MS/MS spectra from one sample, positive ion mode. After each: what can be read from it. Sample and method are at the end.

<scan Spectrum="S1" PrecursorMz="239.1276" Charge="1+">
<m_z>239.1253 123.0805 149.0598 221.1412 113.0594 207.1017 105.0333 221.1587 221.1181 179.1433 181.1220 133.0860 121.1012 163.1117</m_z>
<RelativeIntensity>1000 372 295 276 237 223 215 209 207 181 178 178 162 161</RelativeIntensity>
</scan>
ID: Main product ions: 149.0598 C9H9O2+, 123.0805 C8H11O+, 113.0594 C6H9O2+. Likely formula C13H18O4 ([M+H]+, ion C13H19O4+). Observed at 6.2 min.

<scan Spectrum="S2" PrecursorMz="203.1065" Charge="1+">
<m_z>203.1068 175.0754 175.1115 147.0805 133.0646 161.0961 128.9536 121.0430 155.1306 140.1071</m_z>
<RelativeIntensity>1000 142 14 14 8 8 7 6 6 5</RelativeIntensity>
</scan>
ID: Ion formula probably C13H15O2+. This ion alone may not settle the call. Observed at 6.3 min.

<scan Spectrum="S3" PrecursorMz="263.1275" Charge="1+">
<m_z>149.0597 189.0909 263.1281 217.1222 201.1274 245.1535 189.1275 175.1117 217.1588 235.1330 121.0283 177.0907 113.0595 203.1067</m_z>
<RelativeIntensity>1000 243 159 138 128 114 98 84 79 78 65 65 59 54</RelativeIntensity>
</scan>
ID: Fragment formulas: 189.0909 C12H13O2+, 149.0597 C9H9O2+. Ion formula C15H19O4+; adduct and structure open. Observed at 6.7 min.

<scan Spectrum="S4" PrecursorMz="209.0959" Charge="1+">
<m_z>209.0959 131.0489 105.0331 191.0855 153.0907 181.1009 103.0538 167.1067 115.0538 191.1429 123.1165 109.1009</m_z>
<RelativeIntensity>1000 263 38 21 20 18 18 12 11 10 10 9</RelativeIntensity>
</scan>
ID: Main product ions: 191.0855 C15H11+, 181.1009 C14H13+, 131.0489 C9H7O+, 115.0538 C9H7+, 105.0331 C7H5O+, 103.0538 C8H7+. Likely formula C15H12O ([M+H]+, ion C15H13O+). Class: Linear 1,3-diarylpropanoids. Observed at 9.2 min.
Structure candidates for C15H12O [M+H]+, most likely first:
  Chalcone, O=C(C=Cc1ccccc1)c1ccccc1 (0.48)
  none of these (0.52)

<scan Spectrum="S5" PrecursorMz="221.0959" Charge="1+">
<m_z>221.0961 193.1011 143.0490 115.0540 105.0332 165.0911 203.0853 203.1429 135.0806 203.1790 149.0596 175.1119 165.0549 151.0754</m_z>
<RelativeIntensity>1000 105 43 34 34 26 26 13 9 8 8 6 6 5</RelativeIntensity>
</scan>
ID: Ion formula C16H13O+; adduct and structure open. Observed at 9.6 min.

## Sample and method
Species: Homo sapiens
Instrument: LTQ Orbitrap Velos
Method: lipidomics, positive mode
Treatment: mock infection
Material: Calu-3 2B4 cells
Time: 0 hours
Dataset: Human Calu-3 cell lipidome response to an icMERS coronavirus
